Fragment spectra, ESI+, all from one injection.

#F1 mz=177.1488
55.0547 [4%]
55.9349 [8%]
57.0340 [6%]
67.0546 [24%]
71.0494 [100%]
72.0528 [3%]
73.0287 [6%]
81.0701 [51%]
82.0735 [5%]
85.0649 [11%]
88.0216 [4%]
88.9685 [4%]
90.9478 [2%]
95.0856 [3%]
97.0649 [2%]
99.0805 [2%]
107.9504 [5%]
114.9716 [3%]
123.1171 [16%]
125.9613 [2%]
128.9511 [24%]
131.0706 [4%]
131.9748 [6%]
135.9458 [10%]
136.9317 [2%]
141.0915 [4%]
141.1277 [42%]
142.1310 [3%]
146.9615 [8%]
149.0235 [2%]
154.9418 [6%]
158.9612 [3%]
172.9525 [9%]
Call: C9H21O3+; most likely C9H20O3 as [M+H]+. No structure assigned. Confidence 0.96. tR 1.7 min.
Annotated peaks: 55.0547 C4H7+ (C5H14O3 lost); 57.0340 C3H5O+ (C6H16O2 lost); 67.0546 C5H7+ (C4H14O3 lost); 71.0494 C4H7O+ (C5H14O2 lost); 73.0287 C3H5O2+ (C6H16O lost); 81.0701 C6H9+ (C3H12O3 lost); 85.0649 C5H9O+ (C4H12O2 lost); 123.1171 C9H15+ (3 H2O lost); 141.1277 C9H17O+ (2 H2O lost)

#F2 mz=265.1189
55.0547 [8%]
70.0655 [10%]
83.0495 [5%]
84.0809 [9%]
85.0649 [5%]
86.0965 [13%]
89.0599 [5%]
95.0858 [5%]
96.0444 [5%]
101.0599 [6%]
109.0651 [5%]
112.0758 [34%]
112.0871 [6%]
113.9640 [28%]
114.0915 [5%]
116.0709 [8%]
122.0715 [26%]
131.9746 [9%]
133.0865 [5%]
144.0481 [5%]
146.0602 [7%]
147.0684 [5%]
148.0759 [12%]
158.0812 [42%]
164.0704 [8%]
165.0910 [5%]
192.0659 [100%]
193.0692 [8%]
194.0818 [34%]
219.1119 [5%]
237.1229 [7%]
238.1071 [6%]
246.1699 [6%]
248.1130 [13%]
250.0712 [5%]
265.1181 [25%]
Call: Composition C13H17N2O4+; not identified further. Confidence 0.99. tR 1.4 min.
Annotated peaks: 55.0547 C4H7+; 70.0655 C4H8N+ (C9H9NO4 lost); 83.0495 C5H7O+ (C8H10N2O3 lost); 84.0809 C5H10N+ (C8H7NO4 lost); 85.0649 C5H9O+ (C8H8N2O3 lost); 86.0965 C5H12N+ (C8H5NO4 lost); 89.0599 C4H9O2+ (C9H8N2O2 lost); 95.0858 C7H11+ (C6H6N2O4 lost); 96.0444 C5H6NO+ (C8H11NO3 lost); 101.0599 C5H9O2+ (C8H8N2O2 lost); 109.0651 C7H9O+ (C6H8N2O3 lost); 112.0758 C6H10NO+ (C7H7NO3 lost); 114.0915 C6H12NO+ (C7H5NO3 lost); 116.0709 C5H10NO2+ (C8H7NO2 lost); 133.0865 C6H13O3+ (C7H4N2O lost); 146.0602 C9H8NO+ (C4H9NO3 lost); 148.0759 C9H10NO+ (C4H7NO3 lost); 158.0812 C7H12NO3+ (C6H5NO lost); 164.0704 C9H10NO2+ (C4H7NO2 lost); 165.0910 C10H13O2+ (C3H4N2O2 lost); 192.0659 C10H10NO3+ (C3H7NO lost); 194.0818 C10H12NO3+ (C3H5NO lost); 237.1229 C12H17N2O3+ (CO lost); 238.1071 C12H16NO4+ (HCN lost); 265.1181 precursor

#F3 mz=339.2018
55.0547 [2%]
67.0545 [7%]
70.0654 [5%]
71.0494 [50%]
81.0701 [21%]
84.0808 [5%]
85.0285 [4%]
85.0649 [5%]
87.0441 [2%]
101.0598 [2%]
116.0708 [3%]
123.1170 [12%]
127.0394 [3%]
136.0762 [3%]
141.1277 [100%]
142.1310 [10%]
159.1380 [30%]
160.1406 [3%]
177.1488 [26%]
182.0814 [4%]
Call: C15H31O8+; most likely C15H30O8 as [M+H]+. No structure assigned. Likely class: Fatty Acyls. Confidence 0.95. tR 1.5 min.
Annotated peaks: 67.0545 C5H7+; 71.0494 C4H7O+; 81.0701 C6H9+; 85.0649 C5H9O+; 123.1170 C9H15+; 141.1277 C9H17O+ (C6H14O7 lost); 159.1380 C9H19O2+ (C6H12O6 lost); 177.1488 C9H21O3+ (C6H10O5 lost)

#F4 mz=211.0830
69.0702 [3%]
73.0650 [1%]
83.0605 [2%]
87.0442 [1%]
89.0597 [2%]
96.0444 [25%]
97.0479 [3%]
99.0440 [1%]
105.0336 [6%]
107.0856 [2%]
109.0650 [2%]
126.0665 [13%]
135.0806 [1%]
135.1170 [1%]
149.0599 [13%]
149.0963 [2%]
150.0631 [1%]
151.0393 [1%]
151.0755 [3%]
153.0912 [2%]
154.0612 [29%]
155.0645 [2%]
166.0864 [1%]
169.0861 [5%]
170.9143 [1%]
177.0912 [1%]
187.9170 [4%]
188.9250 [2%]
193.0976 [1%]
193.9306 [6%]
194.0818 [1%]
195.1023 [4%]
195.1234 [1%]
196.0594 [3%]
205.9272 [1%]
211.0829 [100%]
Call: C8H11N4O3+; most likely C8H10N4O3 as [M+H]+. No structure assigned. Likely class: Imidazopyrimidines. Confidence 0.98. tR 1.4 min.
Annotated peaks: 69.0702 C5H9+ (C3H2N4O3 lost); 73.0650 C4H9O+ (C4H2N4O2 lost); 83.0605 C4H7N2+ (C4H4N2O3 lost); 89.0597 C4H9O2+ (C4H2N4O lost); 96.0444 C5H6NO+ (C3H5N3O2 lost); 126.0665 C5H8N3O+ (C3H3NO2 lost); 154.0612 C6H8N3O2+ (C2H3NO lost); 196.0594 C7H8N4O3+•; 211.0829 precursor
Ranked candidates for C8H10N4O3 [M+H]+: 1,3,7-trimethyluric acid, Cn1c(=O)c2c(nc(O)n2C)n(C)c1=O, p=0.42; 1,7,9-trimethyl-3H-purine-2,6,8-trione, Cn1c(=O)[nH]c2c(c1=O)n(C)c(=O)n2C, p=0.12; 1,3,9-trimethyluric acid, Cn1c(=O)c2[nH]c(=O)n(C)c2n(C)c1=O, p=0.10; something else, p=0.36

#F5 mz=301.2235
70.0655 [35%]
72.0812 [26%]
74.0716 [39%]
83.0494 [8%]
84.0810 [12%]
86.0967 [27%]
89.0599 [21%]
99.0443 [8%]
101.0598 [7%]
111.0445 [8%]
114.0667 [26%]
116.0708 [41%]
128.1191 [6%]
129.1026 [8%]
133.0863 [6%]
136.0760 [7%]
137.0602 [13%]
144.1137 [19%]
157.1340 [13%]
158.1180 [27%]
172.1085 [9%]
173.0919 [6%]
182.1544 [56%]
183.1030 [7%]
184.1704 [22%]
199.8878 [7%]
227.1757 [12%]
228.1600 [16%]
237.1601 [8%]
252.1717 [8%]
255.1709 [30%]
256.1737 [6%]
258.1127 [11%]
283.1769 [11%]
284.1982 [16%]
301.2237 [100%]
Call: Composition C14H29N4O3+; not identified further. Confidence 0.90. tR 1.5 min.
Annotated peaks: 70.0655 C4H8N+; 72.0812 C4H10N+; 83.0494 C5H7O+; 84.0810 C5H10N+; 86.0967 C5H12N+; 99.0443 C5H7O2+; 101.0598 C5H9O2+; 111.0445 C6H7O2+ (C8H22N4O lost); 114.0667 C4H8N3O+ (C10H21NO2 lost); 116.0708 C5H10NO2+ (C9H19N3O lost); 128.1191 C6H14N3+ (C8H15NO3 lost); 129.1026 C6H13N2O+ (C8H16N2O2 lost); 136.0760 C8H10NO+ (C6H19N3O2 lost); 137.0602 C8H9O2+ (C6H20N4O lost); 144.1137 C6H14N3O+ (C8H15NO2 lost); 157.1340 C8H17N2O+ (C6H12N2O2 lost); 158.1180 C8H16NO2+ (C6H13N3O lost); 172.1085 C7H14N3O2+ (C7H15NO lost); 173.0919 C7H13N2O3+ (C7H16N2 lost); 182.1544 C11H20NO+ (C3H9N3O2 lost); 184.1704 C11H22NO+ (C3H7N3O2 lost); 227.1757 C12H23N2O2+ (C2H6N2O lost); 228.1600 C12H22NO3+ (C2H7N3 lost); 237.1601 C13H21N2O2+ (CH8N2O lost); 252.1717 C13H22N3O2+ (CH7NO lost); 255.1709 C13H23N2O3+ (CH6N2 lost); 284.1982 C14H26N3O3+ (NH3 lost); 301.2237 precursor

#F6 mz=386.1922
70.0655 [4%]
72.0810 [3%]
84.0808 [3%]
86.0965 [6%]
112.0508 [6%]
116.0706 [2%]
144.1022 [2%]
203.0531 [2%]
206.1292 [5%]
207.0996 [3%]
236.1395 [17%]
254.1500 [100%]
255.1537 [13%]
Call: C17H28N3O7+; most likely C17H27N3O7 as [M+H]+. No structure assigned. Confidence 0.96. tR 2.0 min.
Annotated peaks: 70.0655 C4H8N+; 86.0965 C5H12N+; 112.0508 C4H6N3O+; 206.1292 C11H16N3O+ (C6H12O6 lost); 236.1395 C12H18N3O2+ (C5H10O5 lost); 254.1500 C12H20N3O3+ (C5H8O4 lost)

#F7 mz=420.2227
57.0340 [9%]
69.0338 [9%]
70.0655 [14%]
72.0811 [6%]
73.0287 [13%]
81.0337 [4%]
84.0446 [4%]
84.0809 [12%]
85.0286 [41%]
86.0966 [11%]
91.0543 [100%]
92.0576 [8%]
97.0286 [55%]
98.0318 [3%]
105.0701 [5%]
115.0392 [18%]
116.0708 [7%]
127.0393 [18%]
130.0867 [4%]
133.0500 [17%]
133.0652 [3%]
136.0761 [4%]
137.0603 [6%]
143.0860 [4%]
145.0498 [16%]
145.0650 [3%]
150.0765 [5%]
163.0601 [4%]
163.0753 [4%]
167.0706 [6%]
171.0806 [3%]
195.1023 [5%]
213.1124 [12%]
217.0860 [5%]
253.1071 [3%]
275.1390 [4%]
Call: C19H34NO9+; most likely C19H30O9 as [M+NH4]+. No structure assigned. Confidence 0.92. tR 2.2 min.
Annotated peaks: 57.0340 C3H5O+; 69.0338 C4H5O+; 73.0287 C3H5O2+; 85.0286 C4H5O2+; 91.0543 C7H7+; 97.0286 C5H5O2+; 105.0701 C8H9+; 115.0392 C5H7O3+; 127.0393 C6H7O3+; 133.0500 C5H9O4+; 137.0603 C8H9O2+; 145.0498 C6H9O4+; 150.0765 C5H12NO4+; 163.0601 C6H11O5+; 167.0706 C9H11O3+; 195.1023 C11H15O3+; 213.1124 C11H17O4+; 217.0860 C13H13O3+

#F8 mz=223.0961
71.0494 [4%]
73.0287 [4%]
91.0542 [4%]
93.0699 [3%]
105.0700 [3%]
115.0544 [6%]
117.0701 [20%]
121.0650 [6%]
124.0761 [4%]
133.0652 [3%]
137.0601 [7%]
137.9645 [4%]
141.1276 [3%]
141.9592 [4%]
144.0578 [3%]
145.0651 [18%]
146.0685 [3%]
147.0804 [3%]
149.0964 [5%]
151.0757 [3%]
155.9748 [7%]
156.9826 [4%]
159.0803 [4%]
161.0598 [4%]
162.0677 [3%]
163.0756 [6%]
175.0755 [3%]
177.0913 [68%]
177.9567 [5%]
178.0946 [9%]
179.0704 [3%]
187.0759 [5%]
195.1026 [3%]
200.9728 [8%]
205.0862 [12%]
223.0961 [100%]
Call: Level 4: C12H14O4 | [M+H]+. tR 1.7 min.
Annotated peaks: 71.0494 C4H7O+ (C8H8O3 lost); 73.0287 C3H5O2+ (C9H10O2 lost); 91.0542 C7H7+ (C5H8O4 lost); 93.0699 C7H9+ (C5H6O4 lost); 105.0700 C8H9+ (C4H6O4 lost); 115.0544 C9H7+ (C3H8O4 lost); 117.0701 C9H9+ (C3H6O4 lost); 121.0650 C8H9O+ (C4H6O3 lost); 133.0652 C9H9O+ (C3H6O3 lost); 137.0601 C8H9O2+ (C4H6O2 lost); 145.0651 C10H9O+ (C2H6O3 lost); 147.0804 C10H11O+ (C2H4O3 lost); 149.0964 C10H13O+ (C2H2O3 lost); 151.0757 C9H11O2+ (C3H4O2 lost); 159.0803 C11H11O+ (CH2O2 + H2O lost); 161.0598 C10H9O2+ (C2H6O2 lost); 163.0756 C10H11O2+ (C2H4O2 lost); 175.0755 C11H11O2+ (CH4O2 lost); 177.0913 C11H13O2+ (CH2O2 lost); 179.0704 C10H11O3+ (C2H4O lost); 187.0759 C12H11O2+ (2 H2O lost); 195.1026 C11H15O3+ (CO lost); 205.0862 C12H13O3+ (H2O lost); 223.0961 precursor

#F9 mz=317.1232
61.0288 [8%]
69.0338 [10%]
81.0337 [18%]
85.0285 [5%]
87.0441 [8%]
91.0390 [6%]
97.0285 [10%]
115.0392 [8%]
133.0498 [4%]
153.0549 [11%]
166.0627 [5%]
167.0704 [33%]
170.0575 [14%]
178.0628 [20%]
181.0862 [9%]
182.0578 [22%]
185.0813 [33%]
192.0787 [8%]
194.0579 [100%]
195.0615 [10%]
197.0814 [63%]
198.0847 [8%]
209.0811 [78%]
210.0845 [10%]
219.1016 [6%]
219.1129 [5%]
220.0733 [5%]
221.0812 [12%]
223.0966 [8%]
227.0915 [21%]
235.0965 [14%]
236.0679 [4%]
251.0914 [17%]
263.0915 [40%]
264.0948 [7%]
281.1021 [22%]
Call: C14H21O8+; most likely C14H20O8 as [M+H]+. No structure assigned. Confidence 0.97. tR 2.2 min.
Annotated peaks: 61.0288 C2H5O2+; 69.0338 C4H5O+; 81.0337 C5H5O+; 85.0285 C4H5O2+; 87.0441 C4H7O2+; 91.0390 C3H7O3+; 97.0285 C5H5O2+; 115.0392 C5H7O3+; 133.0498 C5H9O4+ (C9H12O4 lost); 153.0549 C8H9O3+ (C6H12O5 lost); 167.0704 C9H11O3+ (C5H10O5 lost); 170.0575 C8H10O4+•; 178.0628 C10H10O3+•; 181.0862 C10H13O3+ (C4H8O5 lost); 182.0578 C9H10O4+•; 185.0813 C9H13O4+ (C5H8O4 lost); 194.0579 C10H10O4+•; 197.0814 C10H13O4+ (C4H8O4 lost); 209.0811 C11H13O4+ (C3H8O4 lost); 219.1016 C13H15O3+ (CH6O5 lost); 221.0812 C12H13O4+ (C2H8O4 lost); 223.0966 C12H15O4+ (C2H6O4 lost); 227.0915 C11H15O5+ (C3H6O3 lost); 235.0965 C13H15O4+ (CH6O4 lost); 251.0914 C13H15O5+ (CH6O3 lost); 263.0915 C14H15O5+ (3 H2O lost); 281.1021 C14H17O6+ (2 H2O lost)

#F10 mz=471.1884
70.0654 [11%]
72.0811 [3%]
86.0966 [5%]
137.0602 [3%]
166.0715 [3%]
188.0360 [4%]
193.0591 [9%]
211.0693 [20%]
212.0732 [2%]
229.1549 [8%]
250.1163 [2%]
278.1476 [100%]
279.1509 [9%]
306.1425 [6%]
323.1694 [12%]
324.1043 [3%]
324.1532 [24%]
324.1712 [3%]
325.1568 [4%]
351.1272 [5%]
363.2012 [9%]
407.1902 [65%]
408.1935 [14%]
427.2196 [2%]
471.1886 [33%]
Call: C18H32N4NaO7S+; most likely C18H32N4O7S as [M+Na]+. No structure assigned. Likely class: Polypeptides. Confidence 0.97. tR 1.9 min.
Annotated peaks: 70.0654 C4H8N+; 86.0966 C5H12N+; 188.0360 C5H11NNaO3S+; 193.0591 C7H10N2NaO3+; 211.0693 C7H12N2NaO4+; 229.1549 C11H21N2O3+; 278.1476 C12H21N3NaO3+ (C6H11NO4S lost); 306.1425 C13H21N3NaO4+ (C5H11NO3S lost); 323.1694 C13H24N4NaO4+ (C5H8O3S lost); 324.1532 C13H23N3NaO5+ (C5H9NO2S lost); 351.1272 C13H20N4NaO6+ (C5H12OS lost); 363.2012 C16H28N4NaO4+ (C2H4O3S lost); 407.1902 C17H28N4NaO6+ (CH4OS lost); 471.1886 precursor
Ranked candidates for C18H32N4O7S [M+Na]+: CC(=O)NC(CCC(N)=O)C(=O)NC(CC(C)C)C(=O)NC(CCS(C)=O)C(=O)O (in silico), p=0.05; CCC(C)C(NC(=O)C(CCC(N)=O)NC(C)=O)C(=O)NC(CCS(C)=O)C(=O)O (in silico), p=0.05; something else, p=0.90

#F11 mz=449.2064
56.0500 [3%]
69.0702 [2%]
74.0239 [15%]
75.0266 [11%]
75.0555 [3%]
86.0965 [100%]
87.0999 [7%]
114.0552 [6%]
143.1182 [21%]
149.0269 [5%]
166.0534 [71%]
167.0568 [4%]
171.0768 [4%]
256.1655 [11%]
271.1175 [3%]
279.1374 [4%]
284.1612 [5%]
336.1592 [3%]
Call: C18H33N4O7S+; most likely C18H32N4O7S as [M+H]+. No structure assigned. Likely class: Polypeptides. Confidence 0.96. tR 1.9 min.
Annotated peaks: 74.0239 C2H4NO2+; 75.0266 C3H7S+; 86.0965 C5H12N+; 114.0552 C5H8NO2+; 143.1182 C7H15N2O+; 149.0269 C5H9O3S+; 166.0534 C5H12NO3S+; 171.0768 C7H11N2O3+; 256.1655 C12H22N3O3+ (C6H11NO4S lost); 284.1612 C13H22N3O4+ (C5H11NO3S lost)
Ranked candidates for C18H32N4O7S [M+H]+: CC(=O)NC(C)C(=O)NCC(=O)NC(CC(C)C)C(=O)NC(CCS(C)=O)C(=O)O (in silico), p=0.06; CCC(C)C(NC(=O)CNC(=O)C(C)NC(C)=O)C(=O)NC(CCS(C)=O)C(=O)O (in silico), p=0.04; something else, p=0.90

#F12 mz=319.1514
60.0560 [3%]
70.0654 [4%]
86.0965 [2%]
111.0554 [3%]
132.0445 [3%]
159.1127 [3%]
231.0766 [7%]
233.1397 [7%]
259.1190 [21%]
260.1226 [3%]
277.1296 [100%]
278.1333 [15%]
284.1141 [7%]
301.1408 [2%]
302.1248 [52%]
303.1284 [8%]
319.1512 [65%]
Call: Tentative composition C14H19N6O3+. Confidence 0.77. tR 2.1 min.
Annotated peaks: 231.0766 C12H11N2O3+ (C2H8N4 lost); 233.1397 C12H17N4O+ (C2H2N2O2 lost); 259.1190 C13H15N4O2+ (CH4N2O lost); 277.1296 C13H17N4O3+ (CH2N2 lost); 284.1141 C14H14N5O2+ (H2O + NH3 lost); 302.1248 C14H16N5O3+ (NH3 lost); 319.1512 precursor

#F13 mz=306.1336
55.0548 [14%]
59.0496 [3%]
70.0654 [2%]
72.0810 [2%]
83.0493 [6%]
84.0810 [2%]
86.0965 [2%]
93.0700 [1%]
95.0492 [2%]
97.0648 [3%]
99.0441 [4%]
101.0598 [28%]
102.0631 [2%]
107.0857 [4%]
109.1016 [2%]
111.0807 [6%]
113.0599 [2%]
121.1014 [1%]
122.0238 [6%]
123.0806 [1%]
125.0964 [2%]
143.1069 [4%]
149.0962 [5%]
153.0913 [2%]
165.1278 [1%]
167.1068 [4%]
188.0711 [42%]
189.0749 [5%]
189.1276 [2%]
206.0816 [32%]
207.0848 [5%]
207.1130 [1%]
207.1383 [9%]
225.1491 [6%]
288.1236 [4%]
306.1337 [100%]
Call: Tentative composition C16H20NO5+. Confidence 0.74. tR 1.7 min.
Annotated peaks: 55.0548 C4H7+; 59.0496 C3H7O+; 70.0654 C4H8N+; 83.0493 C5H7O+; 84.0810 C5H10N+; 86.0965 C5H12N+; 95.0492 C6H7O+; 97.0648 C6H9O+; 99.0441 C5H7O2+; 101.0598 C5H9O2+; 107.0857 C8H11+ (C8H9NO5 lost); 109.1016 C8H13+ (C8H7NO5 lost); 111.0807 C7H11O+ (C9H9NO4 lost); 113.0599 C6H9O2+ (C10H11NO3 lost); 122.0238 C6H4NO2+ (C10H16O3 lost); 125.0964 C8H13O+ (C8H7NO4 lost); 143.1069 C8H15O2+ (C8H5NO3 lost); 149.0962 C10H13O+ (C6H7NO4 lost); 153.0913 C9H13O2+ (C7H7NO3 lost); 167.1068 C10H15O2+ (C6H5NO3 lost); 188.0711 C11H10NO2+ (C5H10O3 lost); 206.0816 C11H12NO3+ (C5H8O2 lost); 207.1383 C13H19O2+ (C3HNO3 lost); 288.1236 C16H18NO4+ (H2O lost); 306.1337 precursor

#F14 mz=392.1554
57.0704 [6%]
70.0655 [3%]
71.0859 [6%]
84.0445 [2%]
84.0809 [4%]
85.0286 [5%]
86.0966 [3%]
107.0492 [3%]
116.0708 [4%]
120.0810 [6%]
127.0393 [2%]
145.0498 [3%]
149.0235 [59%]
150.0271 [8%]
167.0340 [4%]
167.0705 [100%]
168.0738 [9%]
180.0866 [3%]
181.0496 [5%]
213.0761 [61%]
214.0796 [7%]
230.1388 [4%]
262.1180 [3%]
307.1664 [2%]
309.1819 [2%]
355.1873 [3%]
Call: C16H26NO10+; most likely C16H22O10 as [M+NH4]+. No structure assigned. Likely class: Organooxygen compounds. Confidence 0.96. tR 1.8 min.
Annotated peaks: 57.0704 C4H9+; 71.0859 C5H11+; 85.0286 C4H5O2+; 149.0235 C8H5O3+; 167.0340 C8H7O4+; 167.0705 C9H11O3+; 181.0496 C9H9O4+; 213.0761 C10H13O5+ (C6H13NO5 lost)

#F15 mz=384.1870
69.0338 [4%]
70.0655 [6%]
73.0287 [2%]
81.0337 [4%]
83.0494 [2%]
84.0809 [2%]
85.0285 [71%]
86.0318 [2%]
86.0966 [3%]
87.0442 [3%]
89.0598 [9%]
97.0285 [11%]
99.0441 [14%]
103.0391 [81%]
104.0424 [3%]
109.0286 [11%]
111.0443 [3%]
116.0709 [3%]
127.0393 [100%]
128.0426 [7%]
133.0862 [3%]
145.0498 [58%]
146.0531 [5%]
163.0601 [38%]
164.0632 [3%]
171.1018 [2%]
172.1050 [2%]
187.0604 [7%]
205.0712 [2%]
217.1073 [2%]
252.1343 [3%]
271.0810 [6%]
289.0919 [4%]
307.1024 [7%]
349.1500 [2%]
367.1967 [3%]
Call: C15H30NO10+; most likely C15H26O10 as [M+NH4]+. No structure assigned. Likely class: Saccharolipids. Confidence 0.99. tR 2.1 min.
Annotated peaks: 69.0338 C4H5O+; 85.0285 C4H5O2+; 89.0598 C4H9O2+; 97.0285 C5H5O2+; 99.0441 C5H7O2+; 103.0391 C4H7O3+; 109.0286 C6H5O2+; 127.0393 C6H7O3+; 145.0498 C6H9O4+; 163.0601 C6H11O5+; 187.0604 C8H11O5+ (C7H19NO5 lost); 271.0810 C12H15O7+ (C3H15NO3 lost); 307.1024 C12H19O9+ (C3H11NO lost)
Ranked candidates for C15H26O10 [M+NH4]+: CC(C)OC1OC(COC(=O)CC(C)(O)CC(=O)O)C(O)C(O)C1O, p=0.22; CC(C)OC1OC(CO)C(OC(=O)CC(C)(O)CC(=O)O)C(O)C1O, p=0.13; something else, p=0.65

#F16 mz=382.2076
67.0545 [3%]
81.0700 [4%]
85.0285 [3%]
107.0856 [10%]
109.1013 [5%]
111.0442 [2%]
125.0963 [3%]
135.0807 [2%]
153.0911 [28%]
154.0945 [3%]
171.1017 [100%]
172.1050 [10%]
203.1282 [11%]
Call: C16H32NO9+; most likely C16H28O9 as [M+NH4]+. No structure assigned. Confidence 0.98. tR 2.0 min.
Annotated peaks: 107.0856 C8H11+; 109.1013 C8H13+; 153.0911 C9H13O2+; 171.1017 C9H15O3+; 203.1282 C10H19O4+ (C6H13NO5 lost)

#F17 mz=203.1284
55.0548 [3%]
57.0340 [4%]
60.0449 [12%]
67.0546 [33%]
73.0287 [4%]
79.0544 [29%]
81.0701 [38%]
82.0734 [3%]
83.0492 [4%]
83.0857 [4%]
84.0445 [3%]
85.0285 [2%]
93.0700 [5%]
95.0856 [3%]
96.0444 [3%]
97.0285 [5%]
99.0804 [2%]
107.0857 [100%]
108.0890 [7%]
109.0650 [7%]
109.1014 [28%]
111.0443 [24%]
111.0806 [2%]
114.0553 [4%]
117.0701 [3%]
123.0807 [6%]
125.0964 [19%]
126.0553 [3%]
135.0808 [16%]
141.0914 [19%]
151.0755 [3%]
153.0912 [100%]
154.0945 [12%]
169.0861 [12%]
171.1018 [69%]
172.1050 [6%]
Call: C10H19O4+; most likely C10H18O4 as [M+H]+. No structure assigned. Confidence 0.90. tR 2.2 min.
Annotated peaks: 67.0546 C5H7+ (C5H12O4 lost); 73.0287 C3H5O2+ (C7H14O2 lost); 79.0544 C6H7+ (C4H12O4 lost); 81.0701 C6H9+ (C4H10O4 lost); 83.0492 C5H7O+ (C5H12O3 lost); 93.0700 C7H9+ (C3H10O4 lost); 97.0285 C5H5O2+ (C5H14O2 lost); 107.0857 C8H11+ (C2H8O4 lost); 109.0650 C7H9O+ (C3H10O3 lost); 109.1014 C8H13+ (C2H6O4 lost); 111.0443 C6H7O2+ (C4H12O2 lost); 123.0807 C8H11O+ (C2H8O3 lost); 125.0964 C8H13O+ (C2H6O3 lost); 135.0808 C9H11O+ (CH8O3 lost); 141.0914 C8H13O2+ (C2H6O2 lost); 153.0912 C9H13O2+ (CH6O2 lost); 169.0861 C9H13O3+ (CH6O lost); 171.1018 C9H15O3+ (CH4O lost)

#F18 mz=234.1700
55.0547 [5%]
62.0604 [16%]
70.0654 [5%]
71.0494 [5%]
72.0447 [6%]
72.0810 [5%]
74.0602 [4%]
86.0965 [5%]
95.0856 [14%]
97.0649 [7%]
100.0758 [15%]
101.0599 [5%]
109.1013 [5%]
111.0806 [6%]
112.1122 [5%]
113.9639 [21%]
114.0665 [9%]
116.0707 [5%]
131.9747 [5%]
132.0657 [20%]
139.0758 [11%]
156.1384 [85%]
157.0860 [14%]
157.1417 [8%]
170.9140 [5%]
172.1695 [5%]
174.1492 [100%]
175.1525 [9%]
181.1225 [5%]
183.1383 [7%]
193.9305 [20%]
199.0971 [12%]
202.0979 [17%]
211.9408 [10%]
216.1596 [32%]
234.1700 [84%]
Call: Composition C11H24NO4+; not identified further. Confidence 1.00. tR 2.0 min.
Annotated peaks: 55.0547 C4H7+ (C7H17NO4 lost); 62.0604 C2H8NO+ (C9H16O3 lost); 70.0654 C4H8N+ (C7H16O4 lost); 71.0494 C4H7O+ (C7H17NO3 lost); 72.0447 C3H6NO+ (C8H18O3 lost); 72.0810 C4H10N+ (C7H14O4 lost); 86.0965 C5H12N+ (C6H12O4 lost); 95.0856 C7H11+ (C4H13NO4 lost); 97.0649 C6H9O+ (C5H15NO3 lost); 100.0758 C5H10NO+ (C6H14O3 lost); 101.0599 C5H9O2+ (C6H15NO2 lost); 109.1013 C8H13+ (C3H11NO4 lost); 111.0806 C7H11O+ (C4H13NO3 lost); 112.1122 C7H14N+ (C4H10O4 lost); 116.0707 C5H10NO2+ (C6H14O2 lost); 132.0657 C5H10NO3+ (C6H14O lost); 139.0758 C8H11O2+ (C3H13NO2 lost); 156.1384 C9H18NO+ (C2H6O3 lost); 157.0860 C8H13O3+ (C3H11NO lost); 172.1695 C10H22NO+ (CH2O3 lost); 174.1492 C9H20NO2+ (C2H4O2 lost); 181.1225 C11H17O2+ (2 H2O + NH3 lost); 216.1596 C11H22NO3+ (H2O lost); 234.1700 precursor

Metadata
Sample origin: Homo sapiens
Acquired on: Q Exactive
Study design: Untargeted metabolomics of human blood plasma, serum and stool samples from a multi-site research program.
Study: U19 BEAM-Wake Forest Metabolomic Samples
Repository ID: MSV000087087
